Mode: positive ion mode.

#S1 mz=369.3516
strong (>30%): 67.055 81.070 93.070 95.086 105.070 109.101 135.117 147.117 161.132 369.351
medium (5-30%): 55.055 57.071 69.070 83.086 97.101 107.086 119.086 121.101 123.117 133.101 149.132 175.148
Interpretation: Ion formula C27H45+; adduct and structure open. Likely class: Steroids and steroid derivatives. Elutes at 0.0 min.
Peak formulas, by exact mass: 55.055: C4H7+ | 57.071: C4H9+ | 67.055: C5H7+ | 69.070: C5H9+ | 81.070: C6H9+ | 83.086: C6H11+ | 93.070: C7H9+ | 95.086: C7H11+ | 97.101: C7H13+ | 105.070: C8H9+ | 107.086: C8H11+ | 109.101: C8H13+ | 119.086: C9H11+ | 121.101: C9H13+ | 123.117: C9H15+ | 133.101: C10H13+ | 135.117: C10H15+ | 147.117: C11H15+ | 149.132: C11H17+ | 161.132: C12H17+ | 175.148: C13H19+ (loss of C14H26) | 369.351: C27H45+ precursor

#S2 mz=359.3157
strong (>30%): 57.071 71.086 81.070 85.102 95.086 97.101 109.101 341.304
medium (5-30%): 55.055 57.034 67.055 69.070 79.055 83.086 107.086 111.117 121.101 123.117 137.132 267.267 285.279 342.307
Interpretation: C21H43O4+; most likely C21H42O4 as [M+H]+. No structure assigned. Likely class: Glycerolipids. Elutes at 0.0 min.
Peak formulas, by exact mass: 55.055: C4H7+ | 57.034: C3H5O+ | 57.071: C4H9+ | 67.055: C5H7+ | 69.070: C5H9+ | 71.086: C5H11+ | 79.055: C6H7+ | 81.070: C6H9+ | 83.086: C6H11+ | 85.102: C6H13+ | 95.086: C7H11+ | 97.101: C7H13+ | 107.086: C8H11+ | 109.101: C8H13+ | 111.117: C8H15+ | 121.101: C9H13+ | 123.117: C9H15+ | 137.132: C10H17+ | 285.279: C18H37O2+ (loss of C3H6O2) | 341.304: C21H41O3+ (loss of H2O)

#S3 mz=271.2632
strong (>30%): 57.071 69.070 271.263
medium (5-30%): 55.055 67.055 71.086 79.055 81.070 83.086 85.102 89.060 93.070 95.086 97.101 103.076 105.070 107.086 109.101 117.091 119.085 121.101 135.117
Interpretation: C17H35O2+; most likely C17H34O2 as [M+H]+. No structure assigned. Likely class: Fatty Acyls. Elutes at 0.1 min.
Possible structures for C17H34O2 [M+H]+ (probability): 0.19 Methyl hexadecanoate, CCCCCCCCCCCCCCCC(=O)OC | 0.81 something else
Peak formulas, by exact mass: 55.055: C4H7+ | 57.071: C4H9+ | 67.055: C5H7+ | 69.070: C5H9+ | 71.086: C5H11+ | 79.055: C6H7+ (loss of C11H28O2) | 81.070: C6H9+ (loss of C11H26O2) | 83.086: C6H11+ (loss of C11H24O2) | 85.102: C6H13+ (loss of C11H22O2) | 93.070: C7H9+ (loss of C10H26O2) | 95.086: C7H11+ (loss of C10H24O2) | 97.101: C7H13+ (loss of C10H22O2) | 103.076: C5H11O2+ (loss of C12H24) | 107.086: C8H11+ (loss of C9H24O2) | 109.101: C8H13+ (loss of C9H22O2) | 117.091: C6H13O2+ (loss of C11H22) | 121.101: C9H13+ (loss of C8H22O2) | 135.117: C10H15+ (loss of C7H20O2) | 271.263: C17H35O2+ precursor

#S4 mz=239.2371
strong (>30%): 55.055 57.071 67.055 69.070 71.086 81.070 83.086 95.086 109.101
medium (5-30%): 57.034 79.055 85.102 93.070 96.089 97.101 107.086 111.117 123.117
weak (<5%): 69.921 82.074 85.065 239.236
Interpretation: Ion formula C16H31O+; adduct and structure open. Likely class: Fatty Acyls. Elutes at 0.2 min.
Peak formulas, by exact mass: 55.055: C4H7+ (loss of C12H24O) | 57.034: C3H5O+ (loss of C13H26) | 57.071: C4H9+ (loss of C12H22O) | 67.055: C5H7+ (loss of C11H24O) | 69.070: C5H9+ (loss of C11H22O) | 71.086: C5H11+ (loss of C11H20O) | 79.055: C6H7+ (loss of C10H24O) | 81.070: C6H9+ (loss of C10H22O) | 83.086: C6H11+ (loss of C10H20O) | 85.065: C5H9O+ (loss of C11H22) | 85.102: C6H13+ (loss of C10H18O) | 93.070: C7H9+ (loss of C9H22O) | 95.086: C7H11+ (loss of C9H20O) | 97.101: C7H13+ (loss of C9H18O) | 107.086: C8H11+ (loss of C8H20O) | 109.101: C8H13+ (loss of C8H18O) | 111.117: C8H15+ (loss of C8H16O) | 123.117: C9H15+ (loss of C7H16O) | 239.236: C16H31O+ precursor

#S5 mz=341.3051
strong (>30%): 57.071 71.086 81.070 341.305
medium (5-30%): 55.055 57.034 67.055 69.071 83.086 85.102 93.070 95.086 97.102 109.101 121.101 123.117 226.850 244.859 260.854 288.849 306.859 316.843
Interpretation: Ion formula C21H41O3+; adduct and structure open. Likely class: Glycerolipids. Possibly formed in the source. Elutes at 0.2 min.
Peak formulas, by exact mass: 55.055: C4H7+ | 57.034: C3H5O+ | 57.071: C4H9+ | 67.055: C5H7+ | 69.071: C5H9+ | 71.086: C5H11+ | 81.070: C6H9+ | 83.086: C6H11+ | 85.102: C6H13+ | 93.070: C7H9+ | 95.086: C7H11+ | 97.102: C7H13+ | 109.101: C8H13+ | 121.101: C9H13+ | 123.117: C9H15+ | 341.305: C21H41O3+ precursor

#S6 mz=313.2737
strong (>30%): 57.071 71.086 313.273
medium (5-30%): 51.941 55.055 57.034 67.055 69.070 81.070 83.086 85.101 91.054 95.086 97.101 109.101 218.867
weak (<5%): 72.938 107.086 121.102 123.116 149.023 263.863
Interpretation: Ion formula C19H37O3+; adduct and structure open. Likely class: Glycerolipids. Elutes at 0.2 min.
Peak formulas, by exact mass: 55.055: C4H7+ | 57.034: C3H5O+ | 57.071: C4H9+ | 67.055: C5H7+ | 69.070: C5H9+ | 71.086: C5H11+ | 81.070: C6H9+ | 83.086: C6H11+ | 85.101: C6H13+ | 91.054: C7H7+ | 95.086: C7H11+ | 97.101: C7H13+ | 107.086: C8H11+ | 109.101: C8H13+ | 121.102: C9H13+ (loss of C10H24O3) | 123.116: C9H15+ (loss of C10H22O3) | 313.273: C19H37O3+ precursor

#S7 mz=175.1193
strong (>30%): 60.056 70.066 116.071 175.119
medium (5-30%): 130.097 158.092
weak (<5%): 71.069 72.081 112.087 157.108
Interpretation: Level 2: Arginine | C6H14N4O2 | [M+H]+ | NC(=N)NCCCC(N)C(=O)O. (Organic acids and derivatives > Carboxylic acids and derivatives). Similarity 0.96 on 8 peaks. Elutes at 0.3 min.
Peak formulas, by exact mass: 70.066: C4H8N+ (loss of C2H7N3O2) | 72.081: C4H10N+ (loss of C2H5N3O2) | 112.087: C5H10N3+ (loss of CH5NO2) | 116.071: C5H10NO2+ (*CCCC(N)C(=O)O) | 130.097: C5H12N3O+ (loss of CH3NO) | 158.092: C6H12N3O2+ (loss of NH3) | 175.119: C6H15N4O2+ precursor

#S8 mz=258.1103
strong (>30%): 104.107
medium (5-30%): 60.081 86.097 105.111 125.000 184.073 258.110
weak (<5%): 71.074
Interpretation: No confident match or formula. Elutes at 0.3 min.

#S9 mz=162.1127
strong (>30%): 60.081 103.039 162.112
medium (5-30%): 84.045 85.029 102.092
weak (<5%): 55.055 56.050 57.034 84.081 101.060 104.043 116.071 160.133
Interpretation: Ion formula C7H16NO3+; adduct and structure open. Elutes at 0.3 min.
Peak formulas, by exact mass: 57.034: C3H5O+ (loss of C4H11NO2) | 60.081: C3H10N+ (loss of C4H6O3) | 84.045: C4H6NO+ (loss of C3H10O2) | 84.081: C5H10N+ (loss of C2H6O3) | 85.029: C4H5O2+ (loss of C3H11NO) | 101.060: C5H9O2+ (loss of C2H7NO) | 102.092: C5H12NO+ (loss of C2H4O2) | 103.039: C4H7O3+ (loss of C3H9N) | 116.071: C5H10NO2+ (loss of C2H6O) | 162.112: C7H16NO3+ precursor

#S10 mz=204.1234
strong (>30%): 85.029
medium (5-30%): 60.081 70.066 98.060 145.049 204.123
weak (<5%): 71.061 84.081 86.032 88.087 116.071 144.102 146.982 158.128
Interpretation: Ion formula C9H18NO4+; adduct and structure open. Elutes at 0.3 min.
Possible structures for C9H18NO4 [M+H]+ (probability): 0.30 Acetylcarnitine, CC(=O)OC(CC(=O)O)C[N+](C)(C)C | 0.70 something else
Peak formulas, by exact mass: 60.081: C3H10N+ (loss of C6H8O4) | 70.066: C4H8N+ (loss of C5H10O4) | 85.029: C4H5O2+ (loss of C5H13NO2) | 98.060: C5H8NO+ (loss of C4H10O3) | 116.071: C5H10NO2+ (loss of C4H8O2) | 145.049: C6H9O4+ (loss of C3H9N) | 204.123: C9H18NO4+ precursor

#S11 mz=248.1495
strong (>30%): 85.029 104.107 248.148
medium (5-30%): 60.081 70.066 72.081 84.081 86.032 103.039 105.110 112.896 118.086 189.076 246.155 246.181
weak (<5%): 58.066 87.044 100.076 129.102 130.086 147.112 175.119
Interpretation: Fragments are those of a acylcarnitine. Mass fits CAR 4:0;O, C11H21NO5, as [M+H]+. Elutes at 0.3 min.
Peak formulas, by exact mass: 60.081: C3H10N+ (loss of C8H12O5) | 70.066: C4H8N+ (loss of C7H14O5) | 72.081: C4H10N+ (loss of C7H12O5) | 84.081: C5H10N+ (loss of C6H12O5) | 85.029: C4H5O2+ (loss of C7H17NO3) | 103.039: C4H7O3+ (loss of C7H15NO2) | 104.107: C5H14NO+ (loss of C6H8O4) | 118.086: C5H12NO2+ (loss of C6H10O3) | 130.086: C6H12NO2+ (loss of C5H10O3) | 189.076: C8H13O5+ (loss of C3H9N) | 248.148: C11H22NO5+ precursor

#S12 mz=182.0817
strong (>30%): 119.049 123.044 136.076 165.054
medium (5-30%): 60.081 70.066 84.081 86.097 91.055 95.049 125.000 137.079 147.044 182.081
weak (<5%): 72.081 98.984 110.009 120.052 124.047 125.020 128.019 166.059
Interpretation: Ion formula C9H12NO3+; adduct and structure open. Likely class: Carboxylic acids and derivatives. Elutes at 0.3 min.
Peak formulas, by exact mass: 70.066: C4H8N+ (loss of C5H4O3) | 84.081: C5H10N+ (loss of C4H2O3) | 91.055: C7H7+ (loss of C2H5NO3) | 95.049: C6H7O+ (loss of C3H5NO2) | 119.049: C8H7O+ (loss of CH5NO2) | 123.044: C7H7O2+ (loss of C2H5NO) | 136.076: C8H10NO+ (loss of CH2O2) | 147.044: C9H7O2+ (loss of H2O + NH3) | 165.054: C9H9O3+ (loss of NH3) | 182.081: C9H12NO3+ precursor

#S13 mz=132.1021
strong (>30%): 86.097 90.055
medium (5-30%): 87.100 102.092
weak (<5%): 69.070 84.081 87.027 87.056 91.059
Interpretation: Ion formula C6H14NO2+; adduct and structure open. Likely class: Carboxylic acids and derivatives. Elutes at 0.4 min.
Peak formulas, by exact mass: 69.070: C5H9+ (loss of CH5NO2) | 86.097: C5H12N+ (loss of CH2O2) | 90.055: C3H8NO2+ (loss of C3H6) | 102.092: C5H12NO+ (loss of CH2O)

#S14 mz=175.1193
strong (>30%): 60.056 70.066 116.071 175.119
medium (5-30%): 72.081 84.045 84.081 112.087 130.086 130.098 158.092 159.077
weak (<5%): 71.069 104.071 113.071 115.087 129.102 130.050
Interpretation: [M+H]+, C6H14N4O2, N(CCCC(N)C(=O)O)C(=N)N, Arginine [level 2]. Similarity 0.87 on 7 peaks. Elutes at 0.4 min.
Peak formulas, by exact mass: 70.066: C4H8N+ (loss of C2H7N3O2) | 72.081: C4H10N+ (loss of C2H5N3O2) | 112.087: C5H10N3+ (loss of CH5NO2) | 115.087: C5H11N2O+ (loss of CH4N2O) | 116.071: C5H10NO2+ (*CCCC(N)C(=O)O) | 130.098: C5H12N3O+ (loss of CH3NO) | 158.092: C6H12N3O2+ (loss of NH3) | 175.119: C6H15N4O2+ precursor

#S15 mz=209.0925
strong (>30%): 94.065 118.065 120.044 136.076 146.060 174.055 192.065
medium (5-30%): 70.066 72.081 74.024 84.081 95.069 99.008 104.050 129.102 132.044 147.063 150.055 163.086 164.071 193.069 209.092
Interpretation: [M+H]+, C10H12N2O3, Nc1ccccc1C(=O)CC(N)C(=O)O, Kynurenine [level 2]. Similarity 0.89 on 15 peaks. Elutes at 0.5 min.
Peak formulas, by exact mass: 74.024: C2H4NO2+ (loss of C8H9NO) | 94.065: C6H8N+ (*c1ccccc1N) | 99.008: C4H3O3+ (loss of C6H10N2) | 104.050: C7H6N+ (loss of C3H7NO3) | 118.065: C8H8N+ (loss of C2H5NO3) | 120.044: C7H6NO+ (*C(=O)c1ccccc1N) | 132.044: C8H6NO+ (loss of C2H7NO2) | 136.076: C8H10NO+ (*CC(=O)c1ccccc1N) | 146.060: C9H8NO+ (loss of CH5NO2) | 150.055: C8H8NO2+ (loss of C2H5NO) | 163.086: C9H11N2O+ (loss of CH2O2) | 164.071: C9H10NO2+ (loss of CH3NO) | 174.055: C10H8NO2+ (loss of H2O + NH3) | 192.065: C10H10NO3+ (loss of NH3) | 209.092: C10H13N2O3+ precursor

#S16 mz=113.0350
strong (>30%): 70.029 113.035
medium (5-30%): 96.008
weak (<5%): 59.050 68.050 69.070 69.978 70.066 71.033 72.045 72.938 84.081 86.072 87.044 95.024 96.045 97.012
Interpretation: [M+H]+, C4H4N2O2, O=c1cc[nH]c(=O)[nH]1, Uracil [level 2] Regioisomers cannot be ruled out by MS2. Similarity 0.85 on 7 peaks. Elutes at 0.6 min.
Peak formulas, by exact mass: 70.029: C3H4NO+ (loss of HNCO) | 95.024: C4H3N2O+ (loss of H2O) | 96.008: C4H2NO2+ (loss of NH3) | 113.035: C4H5N2O2+ precursor

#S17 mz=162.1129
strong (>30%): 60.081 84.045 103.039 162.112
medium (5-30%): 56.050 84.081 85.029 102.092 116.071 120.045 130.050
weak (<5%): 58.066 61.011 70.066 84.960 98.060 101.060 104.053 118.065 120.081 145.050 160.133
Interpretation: Ion formula C7H16NO3+; adduct and structure open. Elutes at 0.6 min.
Peak formulas, by exact mass: 56.050: C3H6N+ (loss of C4H10O3) | 58.066: C3H8N+ (loss of C4H8O3) | 60.081: C3H10N+ (loss of C4H6O3) | 70.066: C4H8N+ (loss of C3H8O3) | 84.045: C4H6NO+ (loss of C3H10O2) | 84.081: C5H10N+ (loss of C2H6O3) | 85.029: C4H5O2+ (loss of C3H11NO) | 98.060: C5H8NO+ (loss of C2H8O2) | 101.060: C5H9O2+ (loss of C2H7NO) | 102.092: C5H12NO+ (loss of C2H4O2) | 103.039: C4H7O3+ (loss of C3H9N) | 116.071: C5H10NO2+ (loss of C2H6O) | 162.112: C7H16NO3+ precursor

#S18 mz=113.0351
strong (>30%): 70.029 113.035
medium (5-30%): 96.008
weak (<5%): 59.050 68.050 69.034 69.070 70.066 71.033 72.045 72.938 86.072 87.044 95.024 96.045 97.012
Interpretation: [M+H]+ of Uracil (C4H4N2O2); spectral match. O=c1cc[nH]c(=O)[nH]1 A positional isomer or stereoisomer could give the same spectrum. Compound class: Diazines. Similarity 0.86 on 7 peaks. Elutes at 0.7 min.
Peak formulas, by exact mass: 70.029: C3H4NO+ (loss of HNCO) | 95.024: C4H3N2O+ (loss of H2O) | 96.008: C4H2NO2+ (loss of NH3) | 113.035: C4H5N2O2+ precursor

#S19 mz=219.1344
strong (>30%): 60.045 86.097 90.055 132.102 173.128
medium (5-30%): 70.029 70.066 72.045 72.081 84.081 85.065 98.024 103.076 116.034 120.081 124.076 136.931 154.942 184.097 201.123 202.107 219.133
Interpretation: Tentative: Serylleucine (C9H18N2O4, [M+H]+), CC(C)CC(NC(=O)C(N)CO)C(=O)O, or a close isomer. The spectrum does not separate it from Ser-Ile (CCC(C)C(NC(=O)C(N)CO)C(=O)O). (Organic acids and derivatives > Carboxylic acids and derivatives). Elutes at 0.8 min.
Peak formulas, by exact mass: 60.045: C2H6NO+ (loss of C7H13NO3) | 70.029: C3H4NO+ (loss of C6H15NO3) | 70.066: C4H8N+ (loss of C5H11NO4) | 72.081: C4H10N+ (loss of C5H9NO4) | 86.097: C5H12N+ (loss of C4H7NO4) | 90.055: C3H8NO2+ (loss of C6H11NO2) | 132.102: C6H14NO2+ (loss of C3H5NO2) | 173.128: C8H17N2O2+ (loss of CH2O2) | 184.097: C9H14NO3+ (loss of H2O + NH3) | 201.123: C9H17N2O3+ (loss of H2O) | 202.107: C9H16NO4+ (loss of NH3) | 219.133: C9H19N2O4+ precursor

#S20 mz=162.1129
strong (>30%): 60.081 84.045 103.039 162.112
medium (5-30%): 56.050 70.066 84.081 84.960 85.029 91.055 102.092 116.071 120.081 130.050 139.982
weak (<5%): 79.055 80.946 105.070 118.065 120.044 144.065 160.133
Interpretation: Ion formula C7H16NO3+; adduct and structure open. Likely class: Organonitrogen compounds. Elutes at 0.8 min.
Peak formulas, by exact mass: 56.050: C3H6N+ (loss of C4H10O3) | 60.081: C3H10N+ (loss of C4H6O3) | 70.066: C4H8N+ (loss of C3H8O3) | 79.055: C6H7+ (loss of CH9NO3) | 84.045: C4H6NO+ (loss of C3H10O2) | 84.081: C5H10N+ (loss of C2H6O3) | 85.029: C4H5O2+ (loss of C3H11NO) | 91.055: C7H7+ (loss of H9NO3) | 102.092: C5H12NO+ (loss of C2H4O2) | 103.039: C4H7O3+ (loss of C3H9N) | 116.071: C5H10NO2+ (loss of C2H6O) | 162.112: C7H16NO3+ precursor

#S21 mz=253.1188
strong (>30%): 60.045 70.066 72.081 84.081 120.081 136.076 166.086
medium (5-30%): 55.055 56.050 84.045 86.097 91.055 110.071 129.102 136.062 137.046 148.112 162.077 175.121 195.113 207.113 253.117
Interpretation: Tentative: Ser-phe (C12H16N2O4, [M+H]+), NC(CO)C(=O)NC(Cc1ccccc1)C(=O)O, or a close isomer. Compound class: Carboxylic acids and derivatives. Elutes at 0.8 min.
Peak formulas, by exact mass: 56.050: C3H6N+ (loss of C9H11NO4) | 60.045: C2H6NO+ (loss of C10H11NO3) | 70.066: C4H8N+ (loss of C8H9NO4) | 72.081: C4H10N+ (loss of C8H7NO4) | 84.045: C4H6NO+ (loss of C8H11NO3) | 84.081: C5H10N+ (loss of C7H7NO4) | 86.097: C5H12N+ (loss of C7H5NO4) | 120.081: C8H10N+ (loss of C4H7NO4) | 129.102: C6H13N2O+ (loss of C6H4O3) | 136.076: C8H10NO+ (loss of C4H7NO3) | 166.086: C9H12NO2+ (loss of C3H5NO2) | 195.113: C10H15N2O2+ (loss of C2H2O2) | 207.113: C11H15N2O2+ (loss of CH2O2) | 253.117: C12H17N2O4+ precursor

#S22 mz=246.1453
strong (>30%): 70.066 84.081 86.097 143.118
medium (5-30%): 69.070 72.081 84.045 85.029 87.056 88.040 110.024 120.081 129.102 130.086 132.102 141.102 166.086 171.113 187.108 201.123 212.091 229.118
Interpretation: C10H20N3O4+; most likely C10H19N3O4 as [M+H]+. No structure assigned. Likely class: Carboxylic acids and derivatives. Elutes at 0.8 min.
Peak formulas, by exact mass: 69.070: C5H9+ (loss of C5H11N3O4) | 70.066: C4H8N+ (loss of C6H12N2O4) | 72.081: C4H10N+ (loss of C6H10N2O4) | 84.045: C4H6NO+ (loss of C6H14N2O3) | 84.081: C5H10N+ (loss of C5H10N2O4) | 85.029: C4H5O2+ (loss of C6H15N3O2) | 86.097: C5H12N+ (loss of C5H8N2O4) | 87.056: C3H7N2O+ (loss of C7H13NO3) | 88.040: C3H6NO2+ (loss of C7H14N2O2) | 110.024: C5H4NO2+ (loss of C5H16N2O2) | 120.081: C8H10N+ (loss of C2H10N2O4) | 129.102: C6H13N2O+ (loss of C4H7NO3) | 130.086: C6H12NO2+ (loss of C4H8N2O2) | 132.102: C6H14NO2+ (loss of C4H6N2O2) | 141.102: C7H13N2O+ (loss of C3H7NO3) | 143.118: C7H15N2O+ (loss of C3H5NO3) | 166.086: C9H12NO2+ (loss of CH8N2O2) | 171.113: C8H15N2O2+ (loss of C2H5NO2) | 187.108: C8H15N2O3+ (loss of C2H5NO) | 201.123: C9H17N2O3+ (loss of CH3NO) | 229.118: C10H17N2O4+ (loss of NH3)

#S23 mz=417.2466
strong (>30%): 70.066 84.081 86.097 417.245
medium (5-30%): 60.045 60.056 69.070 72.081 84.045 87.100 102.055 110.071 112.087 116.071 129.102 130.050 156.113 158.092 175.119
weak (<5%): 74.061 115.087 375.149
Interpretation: C17H33N6O6+; most likely C17H32N6O6 as [M+H]+. No structure assigned. Elutes at 0.8 min.
Peak formulas, by exact mass: 60.045: C2H6NO+ | 69.070: C5H9+ | 70.066: C4H8N+ | 72.081: C4H10N+ | 84.045: C4H6NO+ | 84.081: C5H10N+ | 86.097: C5H12N+ | 102.055: C4H8NO2+ | 110.071: C5H8N3+ | 112.087: C5H10N3+ | 116.071: C5H10NO2+ | 129.102: C6H13N2O+ | 130.050: C5H8NO3+ | 156.113: C7H14N3O+ | 158.092: C6H12N3O2+ | 175.119: C6H15N4O2+ | 417.245: C17H33N6O6+ precursor

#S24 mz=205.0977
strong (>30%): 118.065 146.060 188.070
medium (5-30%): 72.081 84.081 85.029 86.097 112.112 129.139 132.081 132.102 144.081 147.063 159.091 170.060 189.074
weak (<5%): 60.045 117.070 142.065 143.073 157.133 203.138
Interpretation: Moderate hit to Tryptophan, NC(Cc1c[nH]c2ccccc12)C(=O)O; C11H12N2O2 as [M+H]+. The formula is firmer than the structure. The spectrum does not separate it from O=C(O)CNCc1c[nH]c2ccccc12. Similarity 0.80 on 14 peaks. Elutes at 0.9 min.
Peak formulas, by exact mass: 117.070: C9H9+ (loss of C2H4N2O2) | 118.065: C8H8N+ (loss of C3H5NO2) | 132.081: C9H10N+ (loss of C2H3NO2) | 142.065: C10H8N+ (loss of CH5NO2) | 144.081: C10H10N+ (loss of CH3NO2) | 146.060: C9H8NO+ (loss of C2H5NO) | 159.091: C10H11N2+ (loss of CH2O2) | 170.060: C11H8NO+ (loss of H2O + NH3) | 188.070: C11H10NO2+ (loss of NH3)

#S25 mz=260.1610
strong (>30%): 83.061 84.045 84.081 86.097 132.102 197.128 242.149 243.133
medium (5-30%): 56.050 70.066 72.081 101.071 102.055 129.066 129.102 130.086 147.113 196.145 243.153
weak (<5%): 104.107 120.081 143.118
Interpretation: C11H22N3O4+; most likely C11H21N3O4 as [M+H]+. No structure assigned. Elutes at 0.9 min.
Possible structures for C11H21N3O4 [M+H]+ (probability): 0.10 Gln-Ile, CCC(C)C(NC(=O)C(N)CCC(N)=O)C(=O)O | 0.06 Gln-Leu, CC(C)CC(NC(=O)C(N)CCC(N)=O)C(=O)O | 0.84 something else
Peak formulas, by exact mass: 56.050: C3H6N+ | 70.066: C4H8N+ (loss of C7H14N2O4) | 72.081: C4H10N+ (loss of C7H12N2O4) | 83.061: C4H7N2+ (loss of C7H15NO4) | 84.045: C4H6NO+ (loss of C7H16N2O3) | 84.081: C5H10N+ (loss of C6H12N2O4) | 86.097: C5H12N+ (loss of C6H10N2O4) | 101.071: C4H9N2O+ (loss of C7H13NO3) | 102.055: C4H8NO2+ (loss of C7H14N2O2) | 104.107: C5H14NO+ (loss of C6H8N2O3) | 120.081: C8H10N+ (loss of C3H12N2O4) | 129.066: C5H9N2O2+ (loss of C6H13NO2) | 129.102: C6H13N2O+ (loss of C5H9NO3) | 130.086: C6H12NO2+ (loss of C5H10N2O2) | 132.102: C6H14NO2+ (loss of C5H8N2O2) | 143.118: C7H15N2O+ (loss of C4H7NO3) | 147.113: C6H15N2O2+ (loss of C5H7NO2) | 196.145: C10H18N3O+ (loss of CH2O2 + H2O) | 197.128: C10H17N2O2+ (loss of CH5NO2) | 242.149: C11H20N3O3+ (loss of H2O)

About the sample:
Organism or sample type: Mus musculus
Mass spectrometer: Q Exactive Plus
Time: 10 days of treatment
Intestine segment position: A
Health: acute Chagas disease (T. cruzi infected)
Material: large intestine tissue
Treatment: vehicle
Title: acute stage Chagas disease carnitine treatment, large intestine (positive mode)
